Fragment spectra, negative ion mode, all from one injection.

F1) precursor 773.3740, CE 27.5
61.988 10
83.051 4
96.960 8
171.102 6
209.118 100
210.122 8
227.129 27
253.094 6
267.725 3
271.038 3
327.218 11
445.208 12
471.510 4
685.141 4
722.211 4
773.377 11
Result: Unknown.

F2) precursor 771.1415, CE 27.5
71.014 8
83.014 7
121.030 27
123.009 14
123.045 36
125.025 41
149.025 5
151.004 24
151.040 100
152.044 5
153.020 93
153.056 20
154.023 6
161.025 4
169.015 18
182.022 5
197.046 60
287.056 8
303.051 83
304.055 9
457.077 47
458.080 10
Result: C35H31O20-; most likely C35H32O20 as [M-H]-. No structure assigned.
Peaks:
  m/z 71.014 C3H3O2-
  m/z 83.014 C4H3O2-
  m/z 121.030 C7H5O2-
  m/z 123.045 C7H7O2-
  m/z 125.025 C6H5O3-
  m/z 149.025 C8H5O3-
  m/z 151.040 C8H7O3-
  m/z 153.020 C7H5O4-
  m/z 153.056 C8H9O3-
  m/z 161.025 C9H5O3-
  m/z 169.015 C7H5O5-
  m/z 197.046 C9H9O5-
  m/z 287.056 C15H11O6-
  m/z 303.051 C15H11O7-
  m/z 457.077 C22H17O11-

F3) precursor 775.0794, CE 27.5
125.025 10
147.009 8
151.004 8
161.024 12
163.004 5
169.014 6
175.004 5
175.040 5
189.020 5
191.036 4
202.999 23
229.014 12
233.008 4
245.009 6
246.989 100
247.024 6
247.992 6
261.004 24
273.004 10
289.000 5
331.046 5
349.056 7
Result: C36H23O20-; most likely C36H24O20 as [M-H]-. No structure assigned.
Peaks:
  m/z 125.025 C6H5O3-
  m/z 161.024 C9H5O3-
  m/z 169.014 C7H5O5-
  m/z 175.040 C10H7O3-
  m/z 191.036 C10H7O4-
  m/z 247.024 C12H7O6-
  m/z 331.046 C16H11O8-
  m/z 349.056 C16H13O9-

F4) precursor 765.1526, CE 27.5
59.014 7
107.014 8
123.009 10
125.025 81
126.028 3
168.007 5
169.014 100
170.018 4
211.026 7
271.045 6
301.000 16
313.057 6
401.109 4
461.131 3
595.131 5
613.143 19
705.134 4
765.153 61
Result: C33H33O21-; most likely C33H34O21 as [M-H]-. No structure assigned.
Peaks:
  m/z 59.014 C2H3O2-
  m/z 125.025 C6H5O3-
  m/z 169.014 C7H5O5-
  m/z 211.026 C9H7O6-
  m/z 313.057 C13H13O9-
  m/z 595.131 C26H27O16-
  m/z 613.143 C26H29O17-
  m/z 765.153 C33H33O21- precursor

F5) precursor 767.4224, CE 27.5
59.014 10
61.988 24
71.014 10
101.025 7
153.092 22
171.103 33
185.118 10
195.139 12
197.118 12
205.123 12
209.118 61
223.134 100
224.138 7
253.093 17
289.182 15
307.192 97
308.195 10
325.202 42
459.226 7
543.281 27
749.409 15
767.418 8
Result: Composition C40H63O14-; not identified further.
Peaks:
  m/z 59.014 C2H3O2-
  m/z 71.014 C3H3O2-
  m/z 101.025 C4H5O3-
  m/z 153.092 C9H13O2-
  m/z 171.103 C9H15O3-
  m/z 185.118 C10H17O3-
  m/z 195.139 C12H19O2-
  m/z 197.118 C11H17O3-
  m/z 205.123 C13H17O2-
  m/z 209.118 C12H17O3-
  m/z 223.134 C13H19O3-
  m/z 253.093 C9H17O8-
  m/z 289.182 C18H25O3-
  m/z 307.192 C18H27O4-
  m/z 325.202 C18H29O5-
  m/z 543.281 C27H43O11-
  m/z 767.418 C40H63O14- precursor

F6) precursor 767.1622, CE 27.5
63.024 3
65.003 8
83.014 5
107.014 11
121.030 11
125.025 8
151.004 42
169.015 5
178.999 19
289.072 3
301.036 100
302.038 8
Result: Not annotated.

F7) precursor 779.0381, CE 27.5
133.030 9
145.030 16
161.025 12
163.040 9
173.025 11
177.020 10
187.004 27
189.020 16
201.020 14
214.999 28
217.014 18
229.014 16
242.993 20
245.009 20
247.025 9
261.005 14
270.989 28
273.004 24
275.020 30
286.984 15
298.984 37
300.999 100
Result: C34H19O22-; most likely C34H20O22 as [M-H]-. No structure assigned. Likely class: Tannins.
Peaks:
  m/z 133.030 C8H5O2-
  m/z 145.030 C9H5O2-
  m/z 161.025 C9H5O3-
  m/z 177.020 C9H5O4-
  m/z 247.025 C12H7O6-
  m/z 275.020 C13H7O7-

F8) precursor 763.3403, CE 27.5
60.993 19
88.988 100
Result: Unknown.

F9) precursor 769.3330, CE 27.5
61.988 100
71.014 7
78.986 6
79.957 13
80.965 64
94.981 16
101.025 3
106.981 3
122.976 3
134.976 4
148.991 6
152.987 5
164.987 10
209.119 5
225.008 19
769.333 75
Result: Not annotated.

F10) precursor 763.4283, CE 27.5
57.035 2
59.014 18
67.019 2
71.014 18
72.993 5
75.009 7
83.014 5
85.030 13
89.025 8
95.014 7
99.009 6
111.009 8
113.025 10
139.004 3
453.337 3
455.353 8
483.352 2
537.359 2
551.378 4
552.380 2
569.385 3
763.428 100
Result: C41H64O13, seen as [M-H]-. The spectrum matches Momordin Ic, C12CCC3(C)C(CC=C4C5CC(C)(C)CCC5(C(=O)O)CCC43C)C1(C)CCC(OC1OC(C(=O)O)C(O)C(OC3OCC(O)C(O)C3O)C1O)C2(C)C (MSI level 2). A positional isomer or stereoisomer could give the same spectrum.
Peaks:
  m/z 57.035 C3H5O-
  m/z 59.014 C2H3O2-
  m/z 67.019 C4H3O-
  m/z 71.014 C3H3O2-
  m/z 72.993 C2HO3-
  m/z 75.009 C2H3O3-
  m/z 83.014 C4H3O2-
  m/z 85.030 C4H5O2-
  m/z 89.025 C3H5O3-
  m/z 95.014 C5H3O2-
  m/z 99.009 C4H3O3-
  m/z 111.009 C5H3O3-
  m/z 113.025 C5H5O3-
  m/z 453.337 C30H45O3-
  m/z 455.353 C30H47O3-
  m/z 569.385 C35H53O6-
  m/z 763.428 C41H63O13- precursor

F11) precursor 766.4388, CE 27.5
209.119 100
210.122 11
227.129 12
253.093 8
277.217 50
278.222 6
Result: No annotation.

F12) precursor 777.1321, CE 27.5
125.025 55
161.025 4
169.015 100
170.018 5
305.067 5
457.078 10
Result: C37H29O19-; most likely C37H30O19 as [M-H]-. No structure assigned.
Peaks:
  m/z 125.025 C6H5O3-
  m/z 169.015 C7H5O5-
  m/z 305.067 C15H13O7-
  m/z 457.078 C22H17O11-

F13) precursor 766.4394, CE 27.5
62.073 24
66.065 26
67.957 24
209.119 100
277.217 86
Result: Unknown.

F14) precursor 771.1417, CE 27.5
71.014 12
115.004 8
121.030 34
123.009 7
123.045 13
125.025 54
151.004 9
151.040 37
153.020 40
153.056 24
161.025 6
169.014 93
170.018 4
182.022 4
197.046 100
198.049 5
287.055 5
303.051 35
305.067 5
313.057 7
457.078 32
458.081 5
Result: C35H31O20-; most likely C35H32O20 as [M-H]-. No structure assigned.
Peaks:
  m/z 71.014 C3H3O2-
  m/z 115.004 C4H3O4-
  m/z 121.030 C7H5O2-
  m/z 123.045 C7H7O2-
  m/z 125.025 C6H5O3-
  m/z 151.040 C8H7O3-
  m/z 153.020 C7H5O4-
  m/z 153.056 C8H9O3-
  m/z 161.025 C9H5O3-
  m/z 169.014 C7H5O5-
  m/z 197.046 C9H9O5-
  m/z 303.051 C15H11O7-
  m/z 305.067 C15H13O7-
  m/z 313.057 C13H13O9-
  m/z 457.078 C22H17O11-

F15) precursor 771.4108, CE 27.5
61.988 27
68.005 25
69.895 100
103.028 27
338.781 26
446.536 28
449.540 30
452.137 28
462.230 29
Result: No annotation.

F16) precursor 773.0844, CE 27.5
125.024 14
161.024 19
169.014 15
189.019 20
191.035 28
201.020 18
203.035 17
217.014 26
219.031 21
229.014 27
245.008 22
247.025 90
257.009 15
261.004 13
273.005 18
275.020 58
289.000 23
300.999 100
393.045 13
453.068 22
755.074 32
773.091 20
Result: C33H25O22-; most likely C33H26O22 as [M-H]-. No structure assigned. Likely class: Tannins.
Peaks:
  m/z 125.024 C6H5O3-
  m/z 161.024 C9H5O3-
  m/z 169.014 C7H5O5-
  m/z 191.035 C10H7O4-
  m/z 203.035 C11H7O4-
  m/z 219.031 C11H7O5-
  m/z 247.025 C12H7O6-
  m/z 275.020 C13H7O7-
  m/z 453.068 C19H17O13-
  m/z 755.074 C33H23O21- loss of H2O
  m/z 773.091 C33H25O22- precursor

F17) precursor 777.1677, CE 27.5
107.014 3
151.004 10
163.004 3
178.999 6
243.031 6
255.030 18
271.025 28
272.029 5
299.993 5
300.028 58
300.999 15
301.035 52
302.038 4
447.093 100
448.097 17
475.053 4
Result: Unassigned.

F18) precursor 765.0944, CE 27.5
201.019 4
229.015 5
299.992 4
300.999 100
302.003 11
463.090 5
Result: C35H25O20-; most likely C35H26O20 as [M-H]-. No structure assigned. Likely class: Tannins.

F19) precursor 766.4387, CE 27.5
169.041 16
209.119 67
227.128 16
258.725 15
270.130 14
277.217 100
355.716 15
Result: Unknown.

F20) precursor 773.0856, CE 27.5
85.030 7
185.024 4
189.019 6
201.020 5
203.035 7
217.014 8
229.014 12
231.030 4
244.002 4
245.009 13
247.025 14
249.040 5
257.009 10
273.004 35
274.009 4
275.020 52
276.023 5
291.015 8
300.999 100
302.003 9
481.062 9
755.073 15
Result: C33H25O22-; most likely C33H26O22 as [M-H]-. No structure assigned. Likely class: Tannins.
Peaks:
  m/z 85.030 C4H5O2-
  m/z 203.035 C11H7O4-
  m/z 231.030 C12H7O5-
  m/z 247.025 C12H7O6-
  m/z 249.040 C12H9O6-
  m/z 275.020 C13H7O7-
  m/z 291.015 C13H7O8-
  m/z 481.062 C20H17O14-
  m/z 755.073 C33H23O21- loss of H2O

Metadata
Study organism: Persicaria chinensis
MS platform: Q Exactive
Study: Reference metabolome of Persicaria chinensis, several tissues, redundant spectra removed
